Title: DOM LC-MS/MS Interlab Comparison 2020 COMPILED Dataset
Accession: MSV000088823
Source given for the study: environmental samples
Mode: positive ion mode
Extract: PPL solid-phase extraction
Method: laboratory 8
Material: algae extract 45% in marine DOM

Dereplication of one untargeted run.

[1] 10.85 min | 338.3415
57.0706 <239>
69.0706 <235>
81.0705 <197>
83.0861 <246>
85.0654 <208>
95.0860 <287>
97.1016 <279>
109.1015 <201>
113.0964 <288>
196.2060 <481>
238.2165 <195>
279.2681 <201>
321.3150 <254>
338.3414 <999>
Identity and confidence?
Ion C22H44NO+, likely [M+H]+ of C22H43NO; structure open. Estimated probability 0.78.
Peak formulas, by exact mass: m/z 57.0706 C4H9+; m/z 69.0706 C5H9+; m/z 81.0705 C6H9+; m/z 83.0861 C6H11+; m/z 85.0654 C5H9O+; m/z 95.0860 C7H11+; m/z 97.1016 C7H13+; m/z 109.1015 C8H13+; m/z 113.0964 C7H13O+; m/z 196.2060 C13H26N+; m/z 238.2165 C15H28NO+; m/z 279.2681 C19H35O+; m/z 321.3150 C22H41O+; m/z 338.3414 C22H44NO+ precursor

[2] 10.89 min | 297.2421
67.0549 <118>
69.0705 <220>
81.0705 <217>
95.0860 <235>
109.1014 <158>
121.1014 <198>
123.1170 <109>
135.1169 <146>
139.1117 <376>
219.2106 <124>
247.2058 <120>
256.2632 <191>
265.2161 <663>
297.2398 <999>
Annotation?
Level 3: related to FA 18:1, with +O -H2 (+13.9793 Da). Formula C18H32O3, [M+H]+. The link is tentative.
Peak formulas, by exact mass: m/z 67.0549 C5H7+; m/z 69.0705 C5H9+; m/z 81.0705 C6H9+; m/z 95.0860 C7H11+; m/z 109.1014 C8H13+; m/z 121.1014 C9H13+; m/z 123.1170 C9H15+; m/z 135.1169 C10H15+; m/z 139.1117 C9H15O+; m/z 219.2106 C16H27+; m/z 247.2058 C17H27O+; m/z 265.2161 C17H29O2+; m/z 297.2398 C18H33O3+ precursor

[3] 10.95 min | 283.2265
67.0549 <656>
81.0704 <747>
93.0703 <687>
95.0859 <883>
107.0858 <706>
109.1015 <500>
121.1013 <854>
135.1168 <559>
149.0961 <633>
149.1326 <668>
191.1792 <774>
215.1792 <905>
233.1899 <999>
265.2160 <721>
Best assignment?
The ion is C17H31O3+. Estimated probability 0.99.
Peak formulas, by exact mass: m/z 67.0549 C5H7+; m/z 81.0704 C6H9+; m/z 93.0703 C7H9+; m/z 95.0859 C7H11+; m/z 107.0858 C8H11+; m/z 109.1015 C8H13+; m/z 121.1013 C9H13+; m/z 135.1168 C10H15+; m/z 149.0961 C10H13O+; m/z 149.1326 C11H17+; m/z 191.1792 C14H23+; m/z 215.1792 C16H23+; m/z 233.1899 C16H25O+; m/z 265.2160 C17H29O2+

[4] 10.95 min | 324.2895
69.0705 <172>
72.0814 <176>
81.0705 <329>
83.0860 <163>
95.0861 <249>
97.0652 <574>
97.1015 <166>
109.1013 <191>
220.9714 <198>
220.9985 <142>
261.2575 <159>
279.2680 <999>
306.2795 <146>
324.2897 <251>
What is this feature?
The ion is C20H38NO2+. Estimated probability 1.00.
Peak formulas, by exact mass: m/z 69.0705 C5H9+; m/z 72.0814 C4H10N+; m/z 81.0705 C6H9+; m/z 83.0860 C6H11+; m/z 95.0861 C7H11+; m/z 97.0652 C6H9O+; m/z 97.1015 C7H13+; m/z 109.1013 C8H13+; m/z 261.2575 C19H33+; m/z 279.2680 C19H35O+; m/z 306.2795 C20H36NO+; m/z 324.2897 C20H38NO2+ precursor

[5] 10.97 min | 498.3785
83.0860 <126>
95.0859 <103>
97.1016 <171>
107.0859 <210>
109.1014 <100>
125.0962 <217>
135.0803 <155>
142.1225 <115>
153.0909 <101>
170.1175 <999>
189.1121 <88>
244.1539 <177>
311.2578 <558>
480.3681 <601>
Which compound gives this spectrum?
Ion C28H52NO6+, likely [M+H]+ of C28H51NO6; structure open. Likely class: Glycerolipids. Estimated probability 0.99.
Structure candidates for C28H51NO6 [M+H]+, most likely first: CCCCCCC=CCCCCCCCC(=O)OC(CO)COC(=O)CCCCCCCC(N)=O (in silico) (9%); CCCCCCC=CCCCCCCCC(=O)OCC(O)COC(=O)CCCCCCCC(N)=O (in silico) (4%); none of these (87%)
Peak formulas, by exact mass: m/z 83.0860 C6H11+; m/z 95.0859 C7H11+; m/z 97.1016 C7H13+; m/z 107.0859 C8H11+; m/z 109.1014 C8H13+; m/z 125.0962 C8H13O+; m/z 135.0803 C9H11O+; m/z 142.1225 C8H16NO+; m/z 153.0909 C9H13O2+; m/z 170.1175 C9H16NO2+; m/z 189.1121 C9H17O4+; m/z 244.1539 C12H22NO4+; m/z 311.2578 C19H35O3+; m/z 480.3681 C28H50NO5+

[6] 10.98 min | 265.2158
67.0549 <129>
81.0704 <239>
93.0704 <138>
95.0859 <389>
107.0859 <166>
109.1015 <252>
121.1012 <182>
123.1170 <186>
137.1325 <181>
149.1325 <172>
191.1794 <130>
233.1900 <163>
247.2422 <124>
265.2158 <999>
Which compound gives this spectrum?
The ion is C17H29O2+. Likely class: Fatty Acyls. Estimated probability 1.00.
Peak formulas, by exact mass: m/z 67.0549 C5H7+; m/z 81.0704 C6H9+; m/z 93.0704 C7H9+; m/z 95.0859 C7H11+; m/z 107.0859 C8H11+; m/z 109.1015 C8H13+; m/z 121.1012 C9H13+; m/z 123.1170 C9H15+; m/z 137.1325 C10H17+; m/z 149.1325 C11H17+; m/z 191.1794 C14H23+; m/z 233.1900 C16H25O+; m/z 265.2158 C17H29O2+ precursor

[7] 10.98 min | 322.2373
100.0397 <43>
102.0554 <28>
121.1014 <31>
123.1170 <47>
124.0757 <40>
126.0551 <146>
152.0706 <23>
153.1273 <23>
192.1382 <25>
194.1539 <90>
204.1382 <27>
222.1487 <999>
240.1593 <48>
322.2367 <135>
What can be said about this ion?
Ion C19H32NO3+, likely [M+H]+ of C19H31NO3; structure open. Estimated probability 0.83.
Peak formulas, by exact mass: m/z 100.0397 C4H6NO2+; m/z 123.1170 C9H15+; m/z 124.0757 C7H10NO+; m/z 126.0551 C6H8NO2+; m/z 194.1539 C12H20NO+; m/z 222.1487 C13H20NO2+; m/z 240.1593 C13H22NO3+; m/z 322.2367 C19H32NO3+ precursor

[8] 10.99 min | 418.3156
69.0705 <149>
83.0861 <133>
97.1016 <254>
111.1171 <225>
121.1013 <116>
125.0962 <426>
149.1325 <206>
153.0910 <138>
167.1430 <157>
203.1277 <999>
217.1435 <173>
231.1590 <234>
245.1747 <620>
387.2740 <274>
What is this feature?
The ion is C22H44NO6+. Estimated probability 1.00.
Peak formulas, by exact mass: m/z 69.0705 C5H9+; m/z 83.0861 C6H11+; m/z 97.1016 C7H13+; m/z 111.1171 C8H15+; m/z 121.1013 C9H13+; m/z 125.0962 C8H13O+; m/z 149.1325 C11H17+; m/z 153.0910 C9H13O2+; m/z 167.1430 C11H19O+; m/z 203.1277 C10H19O4+; m/z 217.1435 C11H21O4+; m/z 231.1590 C12H23O4+; m/z 245.1747 C13H25O4+; m/z 387.2740 C21H39O6+

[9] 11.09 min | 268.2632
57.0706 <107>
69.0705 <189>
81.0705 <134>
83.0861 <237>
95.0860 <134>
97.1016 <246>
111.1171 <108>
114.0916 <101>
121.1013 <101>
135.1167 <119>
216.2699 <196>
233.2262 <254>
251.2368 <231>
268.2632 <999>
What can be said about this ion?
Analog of FA 18:1 amide; mass difference -14.0157, -CH2. So [M+H]+ of C17H33NO. Suggests one CH2 fewer (demethylated form or lower homolog).
Peak formulas, by exact mass: m/z 57.0706 C4H9+; m/z 69.0705 C5H9+; m/z 81.0705 C6H9+; m/z 83.0861 C6H11+; m/z 95.0860 C7H11+; m/z 97.1016 C7H13+; m/z 111.1171 C8H15+; m/z 114.0916 C6H12NO+; m/z 121.1013 C9H13+; m/z 135.1167 C10H15+; m/z 233.2262 C17H29+; m/z 251.2368 C17H31O+; m/z 268.2632 C17H34NO+ precursor

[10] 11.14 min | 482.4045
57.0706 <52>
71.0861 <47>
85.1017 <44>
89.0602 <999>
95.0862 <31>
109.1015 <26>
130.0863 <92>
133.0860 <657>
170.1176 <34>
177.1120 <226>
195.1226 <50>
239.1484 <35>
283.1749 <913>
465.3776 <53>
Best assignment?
Ion C25H56NO7+, likely [M+NH4]+ of C25H52O7; structure open. Estimated probability 0.90.
Structure candidates for C25H52O7 [M+NH4]+, most likely first: CCCCCCCCCCCCCOCCOCCOCCOCCOCCOCCO (28%); CCCCCCCCCCCC(C)OCCOCCOCCOCCOCCOCCO (in silico) (6%); none of these (66%)
Peak formulas, by exact mass: m/z 57.0706 C4H9+; m/z 71.0861 C5H11+; m/z 85.1017 C6H13+; m/z 195.1226 C8H19O5+; m/z 283.1749 C12H27O7+; m/z 465.3776 C25H53O7+

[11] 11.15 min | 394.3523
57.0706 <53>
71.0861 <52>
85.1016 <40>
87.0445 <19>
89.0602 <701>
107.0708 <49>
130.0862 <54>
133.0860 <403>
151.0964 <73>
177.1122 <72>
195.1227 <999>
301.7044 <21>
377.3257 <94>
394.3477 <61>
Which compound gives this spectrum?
Ion C21H48NO5+, likely [M+NH4]+ of C21H44O5; structure open. Likely class: Organooxygen compounds. Estimated probability 0.97.
Structure candidates for C21H44O5 [M+NH4]+, most likely first: 2-[2-[2-(2-tridecoxyethoxy)ethoxy]ethoxy]ethanol, CCCCCCCCCCCCCOCCOCCOCCOCCO (30%); 2-[2-[2-[2-(11-methyldodecoxy)ethoxy]ethoxy]ethoxy]ethanol, CC(C)CCCCCCCCCCOCCOCCOCCOCCO (5%); none of these (65%)
Peak formulas, by exact mass: m/z 57.0706 C4H9+; m/z 71.0861 C5H11+; m/z 85.1016 C6H13+; m/z 107.0708 C4H11O3+; m/z 151.0964 C6H15O4+; m/z 195.1227 C8H19O5+; m/z 377.3257 C21H45O5+

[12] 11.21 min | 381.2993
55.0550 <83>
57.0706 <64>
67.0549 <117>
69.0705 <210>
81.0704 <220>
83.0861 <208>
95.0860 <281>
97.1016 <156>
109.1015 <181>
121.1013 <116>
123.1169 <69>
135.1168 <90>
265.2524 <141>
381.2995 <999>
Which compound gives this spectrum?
The ion is C23H41O4+. Likely class: Glycerolipids. Estimated probability 1.00.
Peak formulas, by exact mass: m/z 55.0550 C4H7+; m/z 57.0706 C4H9+; m/z 67.0549 C5H7+; m/z 69.0705 C5H9+; m/z 81.0704 C6H9+; m/z 83.0861 C6H11+; m/z 95.0860 C7H11+; m/z 97.1016 C7H13+; m/z 109.1015 C8H13+; m/z 121.1013 C9H13+; m/z 123.1169 C9H15+; m/z 135.1168 C10H15+; m/z 265.2524 C18H33O+; m/z 381.2995 C23H41O4+ precursor

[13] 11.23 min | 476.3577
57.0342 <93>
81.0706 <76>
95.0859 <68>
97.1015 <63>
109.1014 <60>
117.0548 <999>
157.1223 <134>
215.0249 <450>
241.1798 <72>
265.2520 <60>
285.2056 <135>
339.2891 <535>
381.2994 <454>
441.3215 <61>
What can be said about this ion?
Ion C25H50NO7+, likely [M+NH4]+ of C25H46O7; structure open. Estimated probability 0.94.
Structure candidates for C25H46O7 [M+NH4]+, most likely first: CCCCCCCCCCCCCCCC(CC(=O)OC(CO)COC(C)=O)OC(C)=O (9%); none of these (91%)
Peak formulas, by exact mass: m/z 57.0342 C3H5O+; m/z 81.0706 C6H9+; m/z 95.0859 C7H11+; m/z 97.1015 C7H13+; m/z 109.1014 C8H13+; m/z 117.0548 C5H9O3+; m/z 157.1223 C9H17O2+; m/z 241.1798 C14H25O3+; m/z 285.2056 C16H29O4+; m/z 339.2891 C21H39O3+; m/z 381.2994 C23H41O4+; m/z 441.3215 C25H45O6+

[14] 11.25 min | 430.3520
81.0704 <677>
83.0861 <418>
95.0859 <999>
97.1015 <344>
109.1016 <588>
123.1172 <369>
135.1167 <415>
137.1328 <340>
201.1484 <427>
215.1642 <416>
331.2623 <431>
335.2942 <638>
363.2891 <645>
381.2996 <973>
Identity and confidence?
Ion C24H48NO5+, likely [M+NH4]+ of C24H44O5; structure open. Estimated probability 0.95.
Peak formulas, by exact mass: m/z 81.0704 C6H9+; m/z 83.0861 C6H11+; m/z 95.0859 C7H11+; m/z 97.1015 C7H13+; m/z 109.1016 C8H13+; m/z 123.1172 C9H15+; m/z 135.1167 C10H15+; m/z 137.1328 C10H17+; m/z 201.1484 C11H21O3+; m/z 215.1642 C12H23O3+; m/z 335.2942 C22H39O2+; m/z 363.2891 C23H39O3+; m/z 381.2996 C23H41O4+

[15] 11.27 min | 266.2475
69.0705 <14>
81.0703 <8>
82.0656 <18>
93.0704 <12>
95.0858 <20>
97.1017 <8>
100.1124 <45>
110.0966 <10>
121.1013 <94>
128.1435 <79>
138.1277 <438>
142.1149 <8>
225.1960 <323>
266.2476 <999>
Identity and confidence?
The ion is C17H32NO+. Estimated probability 0.94.
Peak formulas, by exact mass: m/z 82.0656 C5H8N+; m/z 95.0858 C7H11+; m/z 100.1124 C6H14N+; m/z 121.1013 C9H13+; m/z 128.1435 C8H18N+; m/z 138.1277 C9H16N+; m/z 266.2476 C17H32NO+ precursor

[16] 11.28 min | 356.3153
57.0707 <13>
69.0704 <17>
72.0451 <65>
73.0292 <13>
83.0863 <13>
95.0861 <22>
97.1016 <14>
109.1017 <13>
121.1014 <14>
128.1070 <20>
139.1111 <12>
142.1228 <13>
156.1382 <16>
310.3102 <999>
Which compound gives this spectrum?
Ion C21H42NO3+, likely [M+H]+ of C21H41NO3; structure open. Estimated probability 0.91.
Peak formulas, by exact mass: m/z 72.0451 C3H6NO+; m/z 310.3102 C20H40NO+

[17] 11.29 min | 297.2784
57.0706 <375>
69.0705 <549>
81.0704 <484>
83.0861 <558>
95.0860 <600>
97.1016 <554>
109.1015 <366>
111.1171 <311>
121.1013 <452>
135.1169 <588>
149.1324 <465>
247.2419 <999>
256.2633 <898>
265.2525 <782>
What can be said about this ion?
The ion is C19H37O2+. Estimated probability 1.00.
Peak formulas, by exact mass: m/z 57.0706 C4H9+; m/z 69.0705 C5H9+; m/z 81.0704 C6H9+; m/z 83.0861 C6H11+; m/z 95.0860 C7H11+; m/z 97.1016 C7H13+; m/z 109.1015 C8H13+; m/z 111.1171 C8H15+; m/z 121.1013 C9H13+; m/z 135.1169 C10H15+; m/z 149.1324 C11H17+; m/z 247.2419 C18H31+; m/z 265.2525 C18H33O+

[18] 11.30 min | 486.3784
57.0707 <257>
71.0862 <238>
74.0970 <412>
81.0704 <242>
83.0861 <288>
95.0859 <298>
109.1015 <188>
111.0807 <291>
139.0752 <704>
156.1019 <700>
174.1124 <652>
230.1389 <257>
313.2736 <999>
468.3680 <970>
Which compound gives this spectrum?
Ion C27H52NO6+, likely [M+H]+ of C27H51NO6; structure open. Estimated probability 0.87.
Peak formulas, by exact mass: m/z 57.0707 C4H9+; m/z 71.0862 C5H11+; m/z 74.0970 C4H12N+; m/z 81.0704 C6H9+; m/z 83.0861 C6H11+; m/z 95.0859 C7H11+; m/z 109.1015 C8H13+; m/z 111.0807 C7H11O+; m/z 139.0752 C8H11O2+; m/z 156.1019 C8H14NO2+; m/z 174.1124 C8H16NO3+; m/z 230.1389 C11H20NO4+; m/z 313.2736 C19H37O3+; m/z 468.3680 C27H50NO5+

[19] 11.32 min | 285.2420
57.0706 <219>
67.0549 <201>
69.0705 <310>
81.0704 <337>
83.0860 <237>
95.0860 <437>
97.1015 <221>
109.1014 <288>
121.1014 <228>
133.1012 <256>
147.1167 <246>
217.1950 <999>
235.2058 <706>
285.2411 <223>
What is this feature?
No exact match. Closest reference: Methyl 12-hydroxyoctadecanoate, CCCCCCC(O)CCCCCCCCCCC(=O)OC ([M+H]+ 315.2894), shifted by -30.0470 (-C2H6). Likely C17H32O3, observed as [M+H]+. The formula is firmer than the structure.
Peak formulas, by exact mass: m/z 57.0706 C4H9+; m/z 67.0549 C5H7+; m/z 69.0705 C5H9+; m/z 81.0704 C6H9+; m/z 83.0860 C6H11+; m/z 95.0860 C7H11+; m/z 97.1015 C7H13+; m/z 109.1014 C8H13+; m/z 121.1014 C9H13+; m/z 133.1012 C10H13+; m/z 147.1167 C11H15+; m/z 217.1950 C16H25+; m/z 235.2058 C16H27O+; m/z 285.2411 C17H33O3+ precursor

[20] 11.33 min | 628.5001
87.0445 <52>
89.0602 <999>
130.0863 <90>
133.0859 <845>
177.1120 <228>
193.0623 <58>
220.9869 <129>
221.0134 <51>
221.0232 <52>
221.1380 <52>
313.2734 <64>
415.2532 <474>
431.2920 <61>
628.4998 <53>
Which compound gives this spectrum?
Ion C32H70NO10+, likely [M+NH4]+ of C32H66O10; structure open. Likely class: Organooxygen compounds. Estimated probability 0.90.
Structure candidates for C32H66O10 [M+NH4]+, most likely first: CCCCCCCCCCCCCCOCCOCCOCCOCCOCCOCCOCCOCCOCCO (50%); none of these (50%)
Peak formulas, by exact mass: m/z 87.0445 C4H7O2+; m/z 89.0602 C4H9O2+; m/z 133.0859 C6H13O3+; m/z 177.1120 C8H17O4+; m/z 221.1380 C10H21O5+; m/z 313.2734 C19H37O3+; m/z 415.2532 C18H39O10+; m/z 628.4998 C32H70NO10+ precursor

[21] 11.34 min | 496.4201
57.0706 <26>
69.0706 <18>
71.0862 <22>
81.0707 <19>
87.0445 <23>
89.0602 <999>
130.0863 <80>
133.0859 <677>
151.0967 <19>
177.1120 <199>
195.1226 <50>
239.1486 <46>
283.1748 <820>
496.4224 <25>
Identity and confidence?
Ion C26H58NO7+, likely [M+NH4]+ of C26H54O7; structure open. Likely class: Organooxygen compounds. Estimated probability 0.92.
Structure candidates for C26H54O7 [M+NH4]+, most likely first: 3,6,9,12,15,18-Hexaoxadotriacontan-1-ol, CCCCCCCCCCCCCCOCCOCCOCCOCCOCCOCCO (30%); CCCCCCCCCCCCC(C)OCCOCCOCCOCCOCCOCCO (in silico) (7%); none of these (63%)
Peak formulas, by exact mass: m/z 195.1226 C8H19O5+; m/z 239.1486 C10H23O6+; m/z 283.1748 C12H27O7+; m/z 496.4224 C26H58NO7+ precursor

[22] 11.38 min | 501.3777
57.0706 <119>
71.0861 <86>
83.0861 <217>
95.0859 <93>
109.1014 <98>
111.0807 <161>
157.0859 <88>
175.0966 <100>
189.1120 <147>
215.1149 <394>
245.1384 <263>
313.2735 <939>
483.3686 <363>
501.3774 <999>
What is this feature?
Ion C28H53O7+, likely [M+H]+ of C28H52O7; structure open. Likely class: Glycerolipids. Estimated probability 0.98.
Peak formulas, by exact mass: m/z 57.0706 C4H9+; m/z 71.0861 C5H11+; m/z 83.0861 C6H11+; m/z 95.0859 C7H11+; m/z 109.1014 C8H13+; m/z 111.0807 C7H11O+; m/z 157.0859 C8H13O3+; m/z 175.0966 C8H15O4+; m/z 189.1120 C9H17O4+; m/z 245.1384 C12H21O5+; m/z 313.2735 C19H37O3+; m/z 483.3686 C28H51O6+; m/z 501.3774 C28H53O7+ precursor

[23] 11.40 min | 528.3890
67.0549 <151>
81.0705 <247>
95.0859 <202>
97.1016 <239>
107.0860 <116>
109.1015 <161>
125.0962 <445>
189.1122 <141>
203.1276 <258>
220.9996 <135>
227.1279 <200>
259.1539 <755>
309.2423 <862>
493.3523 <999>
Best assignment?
Ion C29H54NO7+, likely [M+NH4]+ of C29H50O7; structure open. Estimated probability 1.00.
Structure candidates for C29H50O7 [M+NH4]+, most likely first: CCCC=CCC=CCCCCCCCC(=O)OC(CO)COC(=O)CCCCCCCC(=O)OC (in silico) (10%); CCCC=CCC=CCCCCCCCC(=O)OCC(CO)OC(=O)CCCCCCCC(=O)OC (in silico) (3%); none of these (87%)
Peak formulas, by exact mass: m/z 67.0549 C5H7+; m/z 81.0705 C6H9+; m/z 95.0859 C7H11+; m/z 97.1016 C7H13+; m/z 107.0860 C8H11+; m/z 109.1015 C8H13+; m/z 125.0962 C8H13O+; m/z 189.1122 C9H17O4+; m/z 203.1276 C10H19O4+; m/z 227.1279 C12H19O4+; m/z 259.1539 C13H23O5+; m/z 309.2423 C19H33O3+; m/z 493.3523 C29H49O6+

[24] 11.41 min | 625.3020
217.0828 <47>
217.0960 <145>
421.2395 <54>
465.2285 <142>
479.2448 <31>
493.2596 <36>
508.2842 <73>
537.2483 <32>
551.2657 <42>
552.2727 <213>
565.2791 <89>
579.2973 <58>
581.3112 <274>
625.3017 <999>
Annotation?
Ion C36H41N4O6+, likely [M+H]+ of C36H40N4O6; structure open. Likely class: Tetrapyrroles and derivatives. Estimated probability 0.94.
Structure candidates for C36H40N4O6 [M+H]+, most likely first: C=Cc1c(C)c2cc3nc(c(CC(=O)OC)c4nc(cc5[nH]c(cc1[nH]2)c(C)c5CC)C(C)=C4C(=O)O)C(CCC(=O)OC)C3C (22%); none of these (78%)
Peak formulas, by exact mass: m/z 217.0828 C8H13N2O5+; m/z 479.2448 C30H31N4O2+; m/z 551.2657 C33H35N4O4+; m/z 552.2727 C33H36N4O4+•; m/z 579.2973 C35H39N4O4+; m/z 581.3112 C35H41N4O4+; m/z 625.3017 C36H41N4O6+ precursor

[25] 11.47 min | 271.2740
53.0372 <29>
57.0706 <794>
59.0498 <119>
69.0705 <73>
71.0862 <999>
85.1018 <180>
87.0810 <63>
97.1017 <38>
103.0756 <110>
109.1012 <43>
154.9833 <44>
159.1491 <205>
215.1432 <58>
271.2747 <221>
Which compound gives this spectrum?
Ion C16H35N2O+, likely [M+H]+ of C16H34N2O; structure open. Estimated probability 0.92.
Structure candidates for C16H34N2O [M+H]+, most likely first: N,N-dioctylnitrous amide, CCCCCCCCN(CCCCCCCC)N=O (39%); N,N-bis(2-ethylhexyl)nitrous amide, CCCCC(CC)CN(CC(CC)CCCC)N=O (11%); none of these (50%)
Peak formulas, by exact mass: m/z 57.0706 C4H9+; m/z 59.0498 C3H7O+; m/z 69.0705 C5H9+; m/z 71.0862 C5H11+; m/z 85.1018 C6H13+; m/z 87.0810 C5H11O+; m/z 109.1012 C8H13+; m/z 159.1491 C8H19N2O+; m/z 271.2747 C16H35N2O+ precursor

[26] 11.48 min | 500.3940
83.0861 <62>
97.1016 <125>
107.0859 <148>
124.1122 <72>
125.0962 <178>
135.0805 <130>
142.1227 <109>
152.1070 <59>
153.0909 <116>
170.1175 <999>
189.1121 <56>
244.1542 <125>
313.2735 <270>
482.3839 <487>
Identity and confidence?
Ion C28H54NO6+, likely [M+H]+ of C28H53NO6; structure open. Likely class: Glycerolipids. Estimated probability 1.00.
Peak formulas, by exact mass: m/z 83.0861 C6H11+; m/z 97.1016 C7H13+; m/z 107.0859 C8H11+; m/z 124.1122 C8H14N+; m/z 125.0962 C8H13O+; m/z 135.0805 C9H11O+; m/z 142.1227 C8H16NO+; m/z 152.1070 C9H14NO+; m/z 153.0909 C9H13O2+; m/z 170.1175 C9H16NO2+; m/z 189.1121 C9H17O4+; m/z 244.1542 C12H22NO4+; m/z 313.2735 C19H37O3+; m/z 482.3839 C28H52NO5+

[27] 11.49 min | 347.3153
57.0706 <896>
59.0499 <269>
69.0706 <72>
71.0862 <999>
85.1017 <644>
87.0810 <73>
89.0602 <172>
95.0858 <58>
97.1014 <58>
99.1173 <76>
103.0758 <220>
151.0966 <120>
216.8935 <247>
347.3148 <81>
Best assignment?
Ion C20H43O4+, likely [M+H]+ of C20H42O4; structure open. Likely class: Organooxygen compounds. Estimated probability 0.98.
Peak formulas, by exact mass: m/z 57.0706 C4H9+; m/z 59.0499 C3H7O+; m/z 69.0706 C5H9+; m/z 71.0862 C5H11+; m/z 85.1017 C6H13+; m/z 87.0810 C5H11O+; m/z 95.0858 C7H11+; m/z 97.1014 C7H13+; m/z 99.1173 C7H15+; m/z 103.0758 C5H11O2+; m/z 151.0966 C6H15O4+; m/z 347.3148 C20H43O4+ precursor

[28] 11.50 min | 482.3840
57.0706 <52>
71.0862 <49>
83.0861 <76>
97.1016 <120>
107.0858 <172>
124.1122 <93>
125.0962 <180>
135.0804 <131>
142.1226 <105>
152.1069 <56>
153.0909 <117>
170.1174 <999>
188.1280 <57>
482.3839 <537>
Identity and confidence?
Tentative composition C28H52NO5+. Another ion of the same compound would help confirm this. Estimated probability 0.75. Co-elutes with 26, which gives this ion as a fragment: possibly formed in the source.
Peak formulas, by exact mass: m/z 57.0706 C4H9+; m/z 71.0862 C5H11+; m/z 83.0861 C6H11+; m/z 97.1016 C7H13+; m/z 107.0858 C8H11+; m/z 124.1122 C8H14N+; m/z 125.0962 C8H13O+; m/z 135.0804 C9H11O+; m/z 142.1226 C8H16NO+; m/z 152.1069 C9H14NO+; m/z 153.0909 C9H13O2+; m/z 170.1174 C9H16NO2+; m/z 188.1280 C9H18NO3+; m/z 482.3839 C28H52NO5+ precursor

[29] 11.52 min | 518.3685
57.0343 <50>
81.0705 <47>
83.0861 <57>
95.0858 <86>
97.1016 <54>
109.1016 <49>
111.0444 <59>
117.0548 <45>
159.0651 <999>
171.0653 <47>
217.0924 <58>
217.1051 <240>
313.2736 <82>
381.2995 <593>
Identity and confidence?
Ion C27H52NO8+, likely [M+NH4]+ of C27H48O8; structure open. Estimated probability 0.95.
Structure candidates for C27H48O8 [M+NH4]+, most likely first: 2,3-diacetyloxypropyl 12-acetyloxyoctadecanoate, CCCCCCC(CCCCCCCCCCC(=O)OCC(COC(C)=O)OC(C)=O)OC(C)=O (45%); 1,3-diacetyloxypropan-2-yl 12-acetyloxyoctadecanoate, CCCCCCC(CCCCCCCCCCC(=O)OC(COC(C)=O)COC(C)=O)OC(C)=O (7%); CCCCCCCC(CCCCCCCCCC(=O)OCC(COC(C)=O)OC(C)=O)OC(C)=O (6%); 2,3-diacetyloxypropyl 9-acetyloxyoctadecanoate, CCCCCCCCCC(CCCCCCCC(=O)OCC(COC(C)=O)OC(C)=O)OC(C)=O (4%); 1,3-diacetyloxypropan-2-yl 10-acetyloxyoctadecanoate, CCCCCCCCC(CCCCCCCCC(=O)OC(COC(C)=O)COC(C)=O)OC(C)=O (3%); none of these (35%)
Peak formulas, by exact mass: m/z 57.0343 C3H5O+; m/z 81.0705 C6H9+; m/z 83.0861 C6H11+; m/z 95.0858 C7H11+; m/z 97.1016 C7H13+; m/z 109.1016 C8H13+; m/z 111.0444 C6H7O2+; m/z 117.0548 C5H9O3+; m/z 159.0651 C7H11O4+; m/z 171.0653 C8H11O4+; m/z 313.2736 C19H37O3+; m/z 381.2995 C23H41O4+

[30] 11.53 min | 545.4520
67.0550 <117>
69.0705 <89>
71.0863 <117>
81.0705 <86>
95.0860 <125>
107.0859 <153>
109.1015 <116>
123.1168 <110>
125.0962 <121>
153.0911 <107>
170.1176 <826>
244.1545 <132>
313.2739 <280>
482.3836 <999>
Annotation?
Ion C30H61N2O6+, likely [M+NH4]+ of C30H57NO6; structure open. Estimated probability 0.94.
Structure candidates for C30H57NO6 [M+NH4]+, most likely first: CCCCCCCCCCCCCCCCCC(=O)OC(CO)COC(=O)CCCCCCCC(N)=O (in silico) (9%); CCCCCCCCCCCCCCCCCC(=O)OCC(CO)OC(=O)CCCCCCCC(N)=O (in silico) (6%); none of these (85%)
Peak formulas, by exact mass: m/z 67.0550 C5H7+; m/z 69.0705 C5H9+; m/z 71.0863 C5H11+; m/z 81.0705 C6H9+; m/z 95.0860 C7H11+; m/z 107.0859 C8H11+; m/z 109.1015 C8H13+; m/z 123.1168 C9H15+; m/z 125.0962 C8H13O+; m/z 153.0911 C9H13O2+; m/z 170.1176 C9H16NO2+; m/z 244.1545 C12H22NO4+; m/z 313.2739 C19H37O3+; m/z 482.3836 C28H52NO5+

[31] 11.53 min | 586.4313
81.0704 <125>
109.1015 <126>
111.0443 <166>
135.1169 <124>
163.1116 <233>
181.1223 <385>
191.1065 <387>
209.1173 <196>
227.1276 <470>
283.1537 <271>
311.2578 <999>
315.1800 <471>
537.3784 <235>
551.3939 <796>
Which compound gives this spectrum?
Ion C32H60NO8+, likely [M+NH4]+ of C32H56O8; structure open. Likely class: Glycerolipids. Estimated probability 0.99.
Peak formulas, by exact mass: m/z 81.0704 C6H9+; m/z 109.1015 C8H13+; m/z 111.0443 C6H7O2+; m/z 135.1169 C10H15+; m/z 163.1116 C11H15O+; m/z 181.1223 C11H17O2+; m/z 191.1065 C12H15O2+; m/z 209.1173 C12H17O3+; m/z 227.1276 C12H19O4+; m/z 283.1537 C15H23O5+; m/z 311.2578 C19H35O3+; m/z 315.1800 C16H27O6+; m/z 537.3784 C31H53O7+; m/z 551.3939 C32H55O7+

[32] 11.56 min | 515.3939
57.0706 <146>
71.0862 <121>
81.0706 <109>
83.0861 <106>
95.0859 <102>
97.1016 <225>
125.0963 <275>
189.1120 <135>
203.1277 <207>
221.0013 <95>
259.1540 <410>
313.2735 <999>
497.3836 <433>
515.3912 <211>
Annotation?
Ion C29H55O7+, likely [M+H]+ of C29H54O7; structure open. Likely class: Glycerolipids. Estimated probability 0.99.
Structure candidates for C29H54O7 [M+H]+, most likely first: CCCCCCCCCCCCCCCC(=O)OCC(CO)OC(=O)CCCCCCCC(=O)OC (in silico) (6%); CCCCCCCCCCCCCCCC(=O)OC(CO)COC(=O)CCCCCCCC(=O)OC (in silico) (5%); none of these (89%)
Peak formulas, by exact mass: m/z 57.0706 C4H9+; m/z 71.0862 C5H11+; m/z 81.0706 C6H9+; m/z 83.0861 C6H11+; m/z 95.0859 C7H11+; m/z 97.1016 C7H13+; m/z 125.0963 C8H13O+; m/z 189.1120 C9H17O4+; m/z 203.1277 C10H19O4+; m/z 259.1540 C13H23O5+; m/z 313.2735 C19H37O3+; m/z 497.3836 C29H53O6+; m/z 515.3912 C29H55O7+ precursor

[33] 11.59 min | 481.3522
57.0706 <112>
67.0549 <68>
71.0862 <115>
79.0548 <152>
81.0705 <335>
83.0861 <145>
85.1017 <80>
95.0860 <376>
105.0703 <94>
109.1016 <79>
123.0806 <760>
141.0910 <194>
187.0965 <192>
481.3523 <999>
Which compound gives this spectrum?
Tentative composition C28H49O6+. Estimated probability 0.55.
Peak formulas, by exact mass: m/z 57.0706 C4H9+; m/z 67.0549 C5H7+; m/z 71.0862 C5H11+; m/z 79.0548 C6H7+; m/z 81.0705 C6H9+; m/z 83.0861 C6H11+; m/z 85.1017 C6H13+; m/z 95.0860 C7H11+; m/z 105.0703 C8H9+; m/z 109.1016 C8H13+; m/z 123.0806 C8H11O+; m/z 141.0910 C8H13O2+; m/z 187.0965 C9H15O4+; m/z 481.3523 C28H49O6+ precursor
